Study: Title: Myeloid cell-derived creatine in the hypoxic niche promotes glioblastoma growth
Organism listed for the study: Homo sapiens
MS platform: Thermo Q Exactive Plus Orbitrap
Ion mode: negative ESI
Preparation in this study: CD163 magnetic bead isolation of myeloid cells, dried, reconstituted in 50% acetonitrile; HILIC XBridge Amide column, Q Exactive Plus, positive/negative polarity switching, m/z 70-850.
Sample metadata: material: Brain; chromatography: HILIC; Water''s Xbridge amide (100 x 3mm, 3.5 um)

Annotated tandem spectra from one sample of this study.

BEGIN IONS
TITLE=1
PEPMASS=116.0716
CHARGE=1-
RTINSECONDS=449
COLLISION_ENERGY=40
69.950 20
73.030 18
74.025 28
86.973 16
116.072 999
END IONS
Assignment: Composition C5H10NO2-; not identified further. (p = 1.00).
Peak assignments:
- 73.030 = C3H5O2-
- 74.025 = C2H4NO2-
- 116.072 = C5H10NO2- precursor

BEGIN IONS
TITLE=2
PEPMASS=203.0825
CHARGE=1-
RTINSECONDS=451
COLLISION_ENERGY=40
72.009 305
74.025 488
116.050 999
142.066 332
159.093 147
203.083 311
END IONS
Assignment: Tryptophan, C11H12N2O2, [M-H]-, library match (level 2). SMILES c1(CC(N)C(=O)O)c[nH]c2ccccc12. Compound class: Organoheterocyclic compounds > Indoles and derivatives.
Peak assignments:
- 72.009 = C2H2NO2-
- 74.025 = C2H4NO2- glycinate
- 116.050 = C8H6N- from *c1c[nH]c2ccccc12
- 142.066 = C10H8N-
- 159.093 = C10H11N2-
- 203.083 = C11H11N2O2- precursor

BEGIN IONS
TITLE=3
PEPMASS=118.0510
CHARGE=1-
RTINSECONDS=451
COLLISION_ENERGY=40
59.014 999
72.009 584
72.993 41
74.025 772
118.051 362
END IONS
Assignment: Likely formula C4H9NO3 ([M-H]-, ion C4H8NO3-). Class: Carboxylic acids and derivatives. (p = 0.95).
Peak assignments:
- 59.014 = C2H3O2-
- 72.009 = C2H2NO2-
- 72.993 = C2HO3-
- 74.025 = C2H4NO2-
- 118.051 = C4H8NO3- precursor
Ranked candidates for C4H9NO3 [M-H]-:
- threonine, CC(O)C(N)C(=O)O (33%)
- none of these (67%)

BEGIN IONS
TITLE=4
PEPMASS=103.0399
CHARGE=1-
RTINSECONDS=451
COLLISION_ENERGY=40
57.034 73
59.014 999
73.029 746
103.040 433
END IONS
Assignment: Composition C4H7O3-; not identified further. (p = 1.00).
Peak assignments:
- 57.034 = C3H5O-
- 59.014 = C2H3O2-
- 73.029 = C3H5O2-
- 103.040 = C4H7O3- precursor

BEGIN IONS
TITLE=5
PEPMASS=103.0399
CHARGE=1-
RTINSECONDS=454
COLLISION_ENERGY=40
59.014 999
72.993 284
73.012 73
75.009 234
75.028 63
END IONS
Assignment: Composition C4H7O3-; not identified further. (p = 1.00).
Peak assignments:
- 59.014 = C2H3O2-
- 72.993 = C2HO3-
- 75.009 = C2H3O3-

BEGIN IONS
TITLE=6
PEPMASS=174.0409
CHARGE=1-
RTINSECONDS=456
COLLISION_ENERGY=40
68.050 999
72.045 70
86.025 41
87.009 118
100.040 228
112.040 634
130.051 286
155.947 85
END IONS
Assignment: Composition C6H8NO5-; not identified further. Class: Carboxylic acids and derivatives. (p = 1.00).
Peak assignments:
- 68.050 = C4H6N-
- 72.045 = C3H6NO-
- 86.025 = C3H4NO2-
- 87.009 = C3H3O3-
- 100.040 = C4H6NO2-
- 112.040 = C5H6NO2-
- 130.051 = C5H8NO3-

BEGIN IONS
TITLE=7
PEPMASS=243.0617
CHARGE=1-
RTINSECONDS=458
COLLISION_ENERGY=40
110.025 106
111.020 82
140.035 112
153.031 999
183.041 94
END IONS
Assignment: [M-H]-, C9H12N2O6, c1(O)ncc(C2OC(CO)C(O)C2O)c(O)n1, Pseudouridine [level 2]. (Nucleosides, nucleotides, and analogues / Nucleoside and nucleotide analogues).
Peak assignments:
- 110.025 = C5H4NO2-
- 111.020 = C4H3N2O2- from *c1cnc(O)nc1O
- 140.035 = C6H6NO3-
- 153.031 = C6H5N2O3-
- 183.041 = C7H7N2O4-

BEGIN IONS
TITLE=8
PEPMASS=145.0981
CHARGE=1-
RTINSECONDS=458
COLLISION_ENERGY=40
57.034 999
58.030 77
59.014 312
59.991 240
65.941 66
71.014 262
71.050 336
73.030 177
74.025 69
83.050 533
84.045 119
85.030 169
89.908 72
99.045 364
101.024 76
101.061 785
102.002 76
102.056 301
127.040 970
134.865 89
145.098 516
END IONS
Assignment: Composition C6H13N2O2-; not identified further. (p = 0.99).
Peak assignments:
- 57.034 = C3H5O-
- 58.030 = C2H4NO-
- 59.014 = C2H3O2-
- 71.014 = C3H3O2-
- 71.050 = C4H7O-
- 73.030 = C3H5O2-
- 74.025 = C2H4NO2-
- 83.050 = C5H7O-
- 84.045 = C4H6NO-
- 85.030 = C4H5O2-
- 99.045 = C5H7O2-
- 101.061 = C5H9O2-
- 102.056 = C4H8NO2-
- 145.098 = C6H13N2O2- precursor

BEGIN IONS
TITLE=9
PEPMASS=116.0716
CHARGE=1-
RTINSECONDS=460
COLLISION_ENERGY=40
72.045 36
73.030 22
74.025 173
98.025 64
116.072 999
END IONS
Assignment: Composition C5H10NO2-; not identified further. (p = 1.00).
Peak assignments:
- 72.045 = C3H6NO-
- 73.030 = C3H5O2-
- 74.025 = C2H4NO2-
- 116.072 = C5H10NO2- precursor

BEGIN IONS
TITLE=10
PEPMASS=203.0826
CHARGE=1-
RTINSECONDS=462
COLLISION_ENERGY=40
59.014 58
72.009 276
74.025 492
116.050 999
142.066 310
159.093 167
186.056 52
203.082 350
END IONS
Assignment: [M-H]-, C11H12N2O2, NC(Cc1c[nH]c2ccccc12)C(=O)O, Tryptophan [level 2] Isomers are not excluded. (Organoheterocyclic compounds > Indoles and derivatives).
Peak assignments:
- 72.009 = C2H2NO2-
- 74.025 = C2H4NO2- glycinate
- 116.050 = C8H6N- from *c1c[nH]c2ccccc12
- 142.066 = C10H8N-
- 159.093 = C10H11N2-
- 186.056 = C11H8NO2-
- 203.082 = C11H11N2O2- precursor

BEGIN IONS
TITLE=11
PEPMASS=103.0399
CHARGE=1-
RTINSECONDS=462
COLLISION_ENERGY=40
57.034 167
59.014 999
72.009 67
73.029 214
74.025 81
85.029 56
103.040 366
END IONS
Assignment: Composition C4H7O3-; not identified further. (p = 1.00).
Peak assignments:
- 57.034 = C3H5O-
- 59.014 = C2H3O2-
- 73.029 = C3H5O2-
- 85.029 = C4H5O2-
- 103.040 = C4H7O3- precursor

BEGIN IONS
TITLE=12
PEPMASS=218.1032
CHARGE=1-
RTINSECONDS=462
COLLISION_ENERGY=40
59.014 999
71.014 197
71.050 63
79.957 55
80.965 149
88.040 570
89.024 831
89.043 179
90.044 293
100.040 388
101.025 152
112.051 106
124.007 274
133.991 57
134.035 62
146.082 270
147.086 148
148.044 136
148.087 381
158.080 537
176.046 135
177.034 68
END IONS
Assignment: Composition C9H16NO5-; not identified further. (p = 0.94).
Peak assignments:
- 59.014 = C2H3O2-
- 71.014 = C3H3O2-
- 71.050 = C4H7O-
- 88.040 = C3H6NO2-
- 89.024 = C3H5O3-
- 100.040 = C4H6NO2-
- 101.025 = C4H5O3-
- 146.082 = C6H12NO3-
